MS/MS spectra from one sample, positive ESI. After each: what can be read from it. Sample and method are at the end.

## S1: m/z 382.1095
365.131 (5), 364.176 (6), 364.138 (12), 364.102 (8), 350.124 (9), 336.105 (6, C12H22N3O4S2+ (CH2O2 lost)), 332.110 (5), 322.129 (6), 304.118 (6), 293.061 (24, C10H17N2O4S2+ (C3H7NO2 lost)), 239.051 (52, C7H15N2O3S2+), 222.024 (41, C7H12NO3S2+), 209.138 (5, C9H21O5+), 191.048 (85, C6H11N2O3S+), 169.097 (5, C8H13N2O2+), 145.060 (5, C5H9N2O3+), 144.065 (100, C6H10NO3+), 122.009 (95), 116.070 (6, C5H10NO2+), 112.039 (27, C5H6NO2+), 110.071 (9, C5H8N3+), 92.016 (11, C2H6NOS+), 90.055 (6, C3H8NO2+), 86.096 (6, C5H12N+), 84.081 (7, C5H10N+), 84.044 (36, C4H6NO+), 74.006 (36, C2H4NS+), 70.065 (8, C4H8N+)
Likely formula C13H23N3O6S2 ([M+H]+, ion C13H24N3O6S2+). Estimated probability 0.95. RT = 243 s

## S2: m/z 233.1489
173.128 (40, C8H17N2O2+ (C2H4O2 lost)), 146.117 (100, C7H16NO2+ (C3H5NO2 lost)), 86.096 (76, C5H12N+), 70.029 (5, C3H4NO+), 60.044 (40, C2H6NO+)
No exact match. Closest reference: Serylleucine, CC(C)CC(NC(=O)C(N)CO)C(=O)O ([M+H]+ 219.1339), shifted by +14.0157 (+CH2). Likely C10H20N2O4, observed as [M+H]+. Most simply one more CH2 (methylated form or homolog), position undetermined. Treat the relationship as a lead only. RT = 239 s

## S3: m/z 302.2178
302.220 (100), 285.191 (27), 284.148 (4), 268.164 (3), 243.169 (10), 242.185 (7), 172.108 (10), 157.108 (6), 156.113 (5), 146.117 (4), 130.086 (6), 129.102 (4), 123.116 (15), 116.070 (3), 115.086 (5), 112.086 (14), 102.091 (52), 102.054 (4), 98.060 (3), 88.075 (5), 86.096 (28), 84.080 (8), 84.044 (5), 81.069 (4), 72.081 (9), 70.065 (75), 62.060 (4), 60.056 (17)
No confident match or formula. RT = 190 s

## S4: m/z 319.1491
302.122 (6), 301.152 (5), 301.116 (17), 273.119 (5), 242.101 (8, C11H16NO5+ (C2H7NO2 lost)), 182.080 (7, C9H12NO3+), 176.091 (100, C7H14NO4+), 159.065 (18, C7H11O4+), 158.081 (16, C7H12NO3+), 144.065 (98, C6H10NO3+), 127.039 (5, C6H7O3+), 120.081 (5, C8H10N+), 116.070 (69, C5H10NO2+), 98.060 (6, C5H8NO+), 86.096 (6, C5H12N+), 85.028 (5, C4H5O2+), 84.081 (5, C5H10N+), 84.044 (86, C4H6NO+), 83.049 (4, C5H7O+), 70.065 (6, C4H8N+), 56.050 (6, C3H6N+)
Likely formula C13H22N2O7 ([M+H]+, ion C13H23N2O7+). Estimated probability 0.87. RT = 205 s.
Chance of each structure for C13H22N2O7 [M+H]+: 0.47 COC(=O)CCC(NC(=O)CCC(N)C(=O)OC)C(=O)OC; 0.53 none of these

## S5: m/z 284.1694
267.143 (16, C11H23O7+ (NH3 lost)), 220.108 (6), 161.080 (5), 133.085 (16, C6H13O3+), 117.054 (100, C5H9O3+), 89.059 (23, C4H9O2+), 59.049 (19, C3H7O+)
Likely formula C11H22O7 ([M+NH4]+, ion C11H26NO7+). Estimated probability 0.97. RT = 238 s.
Chance of each structure for C11H22O7 [M+NH4]+: 0.19 COC(=O)COCCOCCOCCOCCO; 0.81 none of these

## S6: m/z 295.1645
295.164 (100, C15H23N2O4+ (precursor)), 278.101 (4), 277.153 (13, C15H21N2O3+ (H2O lost)), 277.115 (8), 263.138 (23, C14H19N2O3+ (CH4O lost)), 263.102 (12), 245.128 (3, C14H17N2O2+ (CH6O2 lost)), 245.094 (3), 235.144 (5, C13H19N2O2+ (C2H4O2 lost)), 235.110 (7), 231.112 (3, C13H15N2O2+ (C2H8O2 lost)), 221.092 (3, C11H13N2O3+ (C4H10O lost)), 196.096 (37, C10H14NO3+ (C5H9NO lost)), 189.089 (5), 179.070 (18, C10H11O3+), 177.090 (3, C11H13O2+), 175.074 (4), 161.096 (4, C11H13O+), 147.080 (3, C10H11O+), 137.059 (6, C8H9O2+), 136.075 (41, C8H10NO+), 132.102 (5, C6H14NO2+), 119.049 (3, C8H7O+), 86.096 (4, C5H12N+), 84.044 (3, C4H6NO+), 72.081 (49, C4H10N+), 58.065 (3, C3H8N+), 55.054 (4, C4H7+)
Likely formula C15H22N2O4 ([M+H]+, ion C15H23N2O4+). Estimated probability 0.97. RT = 259 s.
Chance of each structure for C15H22N2O4 [M+H]+: 0.14 COC(=O)C(Cc1ccc(O)cc1)NC(=O)C(N)C(C)C; 0.86 none of these

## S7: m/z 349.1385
349.139 (92, C17H21N2O6+ (precursor)), 331.164 (11), 331.128 (100, C17H19N2O5+ (H2O lost)), 317.111 (7), 303.133 (32, C16H19N2O4+ (CH2O2 lost)), 271.106 (4), 257.091 (6, C14H13N2O3+ (C3H8O3 lost)), 229.098 (4)
Likely formula C17H20N2O6 ([M+H]+, ion C17H21N2O6+). Estimated probability 0.91. RT = 211 s

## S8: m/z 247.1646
247.164 (6, C11H23N2O4+ (precursor)), 229.154 (4, C11H21N2O3+ (H2O lost)), 229.133 (4), 215.082 (5), 187.143 (22, C9H19N2O2+ (C2H4O2 lost)), 146.117 (100, C7H16NO2+), 86.096 (54, C5H12N+), 84.044 (8, C4H6NO+), 74.060 (64, C3H8NO+), 58.065 (6, C3H8N+), 56.050 (7, C3H6N+)
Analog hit: Thr-Ile | CCC(C)C(NC(=O)C(N)C(C)O)C(=O)O | [M+H]+ | delta +14.0157 | +CH2. Likely C11H22N2O4, observed as [M+H]+. The formula is firmer than the structure. RT = 254 s

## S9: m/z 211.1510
211.151 (100, C13H23S+ (precursor)), 197.055 (3), 193.169 (9), 179.080 (4), 177.163 (5, C13H21+ (H2S lost)), 155.088 (5, C9H15S+ (C4H8 lost)), 151.075 (6), 151.039 (3), 141.073 (7, C8H13S+ (C5H10 lost)), 137.107 (6), 135.116 (4, C10H15+ (C3H8S lost)), 129.073 (8, C7H13S+ (C6H10 lost)), 127.057 (3, C7H11S+ (C6H12 lost)), 123.080 (3), 121.101 (11, C9H13+ (C4H10S lost)), 115.057 (6, C6H11S+ (C7H12 lost)), 109.101 (6, C8H13+), 109.064 (4), 107.085 (9, C8H11+), 105.069 (3, C8H9+), 101.042 (12, C5H9S+), 95.085 (15, C7H11+), 95.049 (3), 93.070 (5, C7H9+), 87.026 (3, C4H7S+), 81.070 (13, C6H9+), 79.054 (3, C6H7+), 69.070 (5, C5H9+)
Composition C13H23S+; not identified further. Estimated probability 0.99. RT = 247 s

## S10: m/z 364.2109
364.212 (100, C20H30NO5+ (precursor)), 347.163 (1), 347.122 (1), 346.202 (1), 346.173 (1), 346.137 (2), 332.185 (13, C19H26NO4+ (CH4O lost)), 332.123 (2), 319.128 (1), 318.140 (1), 314.173 (2, C19H24NO3+ (CH6O2 lost)), 304.129 (1), 258.114 (1), 230.056 (1), 201.124 (1), 138.055 (1, C7H8NO2+), 136.075 (1, C8H10NO+), 124.112 (6, C8H14N+), 120.081 (1, C8H10N+), 116.070 (1, C5H10NO2+), 107.085 (1, C8H11+), 102.055 (1, C4H8NO2+), 86.096 (1, C5H12N+), 85.028 (1, C4H5O2+), 84.081 (1, C5H10N+), 84.044 (1, C4H6NO+), 72.081 (1, C4H10N+), 70.065 (2, C4H8N+)
Tentative composition C20H30NO5+. Estimated probability 0.61. RT = 231 s

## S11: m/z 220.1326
220.132 (100, C13H18NO2+ (precursor)), 202.122 (3, C13H16NO+ (H2O lost)), 202.085 (3), 192.100 (1), 188.106 (1, C12H14NO+ (CH4O lost)), 188.068 (1), 178.104 (1), 178.084 (1), 174.127 (1, C12H16N+ (CH2O2 lost)), 174.090 (1), 160.111 (1, C11H14N+ (C2H4O2 lost)), 160.075 (1, C10H10NO+ (C3H8O lost)), 148.075 (1, C9H10NO+ (C4H8O lost)), 142.049 (1), 136.075 (1, C8H10NO+ (C5H8O lost)), 128.070 (1, C6H10NO2+ (C7H8 lost)), 124.075 (1, C7H10NO+ (C6H8O lost)), 120.080 (1, C8H10N+), 116.070 (1, C5H10NO2+), 107.085 (1, C8H11+), 86.096 (1, C5H12N+), 84.081 (1, C5H10N+), 84.044 (1, C4H6NO+), 74.060 (1, C3H8NO+), 72.081 (1, C4H10N+), 70.065 (1, C4H8N+), 60.044 (1, C2H6NO+), 56.050 (1, C3H6N+)
Composition C13H18NO2+; not identified further. Estimated probability 0.97. RT = 199 s

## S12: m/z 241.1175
241.118 (26, C11H17N2O4+ (precursor)), 223.109 (9), 209.092 (31, C10H13N2O3+ (CH4O lost)), 181.097 (30, C9H13N2O2+ (C2H4O2 lost)), 153.054 (4, C8H9O3+ (C3H8N2O lost)), 130.086 (100, C6H12NO2+), 84.044 (52, C4H6NO+), 70.065 (58, C4H8N+)
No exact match. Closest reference: PyroGlu-Pro, O=C1CCC(C(=O)N2CCCC2C(=O)O)N1 ([M+H]+ 227.1026), shifted by +14.0157 (+CH2). Likely C11H16N2O4, observed as [M+H]+. Treat the relationship as a lead only. RT = 223 s

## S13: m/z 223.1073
223.111 (25), 207.956 (6), 206.080 (28, C11H12NO3+ (NH3 lost)), 205.102 (7), 191.117 (9), 177.089 (8), 174.054 (32, C10H8NO2+ (CH7NO lost)), 164.070 (12, C9H10NO2+ (C2H5NO lost)), 163.111 (12), 163.086 (11, C9H11N2O+ (C2H4O2 lost)), 163.074 (9, C10H11O2+ (CH4N2O lost)), 163.039 (6, C9H7O3+ (C2H8N2 lost)), 149.096 (7, C10H13O+ (CH2N2O2 lost)), 146.059 (43, C9H8NO+ (C2H7NO2 lost)), 136.075 (100, C8H10NO+ (C3H5NO2 lost)), 135.080 (10, C9H11O+ (C2H4N2O2 lost)), 121.101 (6, C9H13+), 121.064 (6, C8H9O+), 120.044 (15, C7H6NO+), 118.065 (22, C8H8N+), 113.023 (47, C5H5O3+), 107.085 (6, C8H11+), 102.055 (28, C4H8NO2+), 94.065 (37, C6H8N+), 89.059 (22), 88.039 (23, C3H6NO2+), 86.096 (10, C5H12N+), 59.049 (14, C3H7O+)
Likely formula C11H14N2O3 ([M+H]+, ion C11H15N2O3+). Estimated probability 0.95. RT = 237 s.
Chance of each structure for C11H14N2O3 [M+H]+: 0.22 methyl 2-amino-4-(2-aminophenyl)-4-oxobutanoate, COC(=O)C(N)CC(=O)c1ccccc1N (in silico); 0.78 none of these

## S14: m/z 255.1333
255.133 (100, C12H19N2O4+ (precursor)), 196.096 (7, C10H14NO3+ (C2H5NO lost)), 195.112 (24, C10H15N2O2+ (C2H4O2 lost)), 130.086 (18, C6H12NO2+), 98.060 (99, C5H8NO+), 70.065 (13, C4H8N+)
Composition C12H19N2O4+; not identified further. Estimated probability 1.00. RT = 212 s

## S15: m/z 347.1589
347.159 (92, C18H23N2O5+ (precursor)), 315.132 (100, C17H19N2O4+ (CH4O lost)), 287.137 (6), 255.111 (5), 86.096 (8, C5H12N+)
Likely formula C18H22N2O5 ([M+H]+, ion C18H23N2O5+). Estimated probability 0.90. RT = 240 s

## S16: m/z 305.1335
287.123 (34, C12H19N2O6+ (H2O lost)), 273.104 (17), 259.143 (61), 256.080 (18, C11H14NO6+ (CH7NO lost)), 245.111 (27), 231.096 (18), 227.101 (14, C10H15N2O4+ (C2H6O3 lost)), 213.086 (22, C9H13N2O4+ (C3H8O3 lost)), 199.071 (34, C8H11N2O4+), 196.060 (17, C9H10NO4+), 181.060 (31), 176.091 (93, C7H14NO4+), 171.076 (12, C7H11N2O3+), 162.076 (23, C6H12NO4+), 159.065 (14, C7H11O4+), 158.081 (11, C7H12NO3+), 144.065 (57, C6H10NO3+), 136.039 (17, C7H6NO2+), 130.086 (12, C6H12NO2+), 116.070 (64, C5H10NO2+), 102.055 (100, C4H8NO2+), 98.060 (43, C5H8NO+), 88.039 (9, C3H6NO2+), 86.096 (10, C5H12N+), 84.044 (50, C4H6NO+), 70.065 (14, C4H8N+), 70.029 (11, C3H4NO+), 60.044 (15, C2H6NO+)
Likely formula C12H20N2O7 ([M+H]+, ion C12H21N2O7+). Estimated probability 0.98. RT = 200 s

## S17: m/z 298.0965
298.095 (5, C11H16N5O3S+ (precursor)), 136.061 (100, C5H6N5+ protonated adenine), 61.011 (5, C2H5S+)
Level 2: 5'-methylthioadenosine | C11H15N5O3S | [M+H]+ | CSCC1OC(n2cnc3c(N)ncnc32)C(O)C1O. RT = 200 s

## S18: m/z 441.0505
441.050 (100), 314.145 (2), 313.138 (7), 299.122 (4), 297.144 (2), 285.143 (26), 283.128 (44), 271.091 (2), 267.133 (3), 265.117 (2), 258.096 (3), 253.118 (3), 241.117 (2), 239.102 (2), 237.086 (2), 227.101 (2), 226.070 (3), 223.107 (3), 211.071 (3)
No annotation. RT = 213 s

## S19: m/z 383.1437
383.142 (100, C17H23N2O8+ (precursor)), 365.132 (22, C17H21N2O7+ (H2O lost)), 351.117 (69, C16H19N2O7+ (CH4O lost)), 347.120 (5), 337.140 (4, C16H21N2O6+ (CH2O2 lost)), 333.107 (12, C16H17N2O6+ (CH6O2 lost)), 323.123 (5, C15H19N2O6+ (C2H4O2 lost)), 319.126 (3), 319.090 (15), 307.128 (6, C15H19N2O5+ (C2H4O3 lost)), 305.112 (8, C15H17N2O5+ (C2H6O3 lost)), 291.097 (12, C14H15N2O5+ (C3H8O3 lost)), 289.117 (4, C15H17N2O4+ (C2H6O4 lost)), 287.100 (3), 275.101 (9, C14H15N2O4+), 273.087 (4, C14H13N2O4+), 261.123 (7, C14H17N2O3+), 257.092 (3), 247.106 (3), 245.090 (3), 229.098 (5), 70.065 (5, C4H8N+)
Likely formula C17H22N2O8 ([M+H]+, ion C17H23N2O8+). Estimated probability 0.93. RT = 216 s

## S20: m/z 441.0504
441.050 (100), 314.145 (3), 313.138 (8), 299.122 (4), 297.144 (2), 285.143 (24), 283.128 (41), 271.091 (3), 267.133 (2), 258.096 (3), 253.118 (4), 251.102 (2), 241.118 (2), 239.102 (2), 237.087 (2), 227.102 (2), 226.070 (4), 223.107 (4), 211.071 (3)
Unknown. RT = 242 s

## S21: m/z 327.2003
327.198 (14, C14H31O8+ (precursor)), 177.111 (7, C8H17O4+ (piece *CCOCCOCCOCCO)), 133.085 (42, C6H13O3+ (piece *CCOCCOCCO)), 89.059 (100, C4H9O2+ (piece *CCOCCO))
Best structure, with high confidence: heptaethylene glycol, OCCOCCOCCOCCOCCOCCOCCO (C14H30O8, [M+H]+). Estimated probability 0.93. RT = 231 s.
Chance of each structure for C14H30O8 [M+H]+: 0.93 heptaethylene glycol, OCCOCCOCCOCCOCCOCCOCCO; 0.07 none of these

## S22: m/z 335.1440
317.147 (6), 317.110 (6), 303.132 (5), 188.091 (100, C8H14NO4+), 174.076 (99, C7H12NO4+), 146.081 (28, C6H12NO3+), 128.070 (43, C6H10NO2+), 114.055 (11, C5H8NO2+), 102.055 (47, C4H8NO2+), 100.075 (11, C5H10NO+), 88.039 (9, C3H6NO2+), 86.060 (9, C4H8NO+), 74.060 (5, C3H8NO+), 70.065 (4, C4H8N+), 59.049 (19, C3H7O+)
Likely formula C13H22N2O8 ([M+H]+, ion C13H23N2O8+). Estimated probability 0.98. RT = 215 s.
Chance of each structure for C13H22N2O8 [M+H]+: 0.31 COC(=O)CN(CCN(CC(=O)OC)CC(=O)OC)CC(=O)O; 0.69 none of these

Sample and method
Source given for the study: environmental samples
Run details: extract: PPL solid-phase extraction; material: algae extract 45% in marine DOM; method: laboratory 16
Project: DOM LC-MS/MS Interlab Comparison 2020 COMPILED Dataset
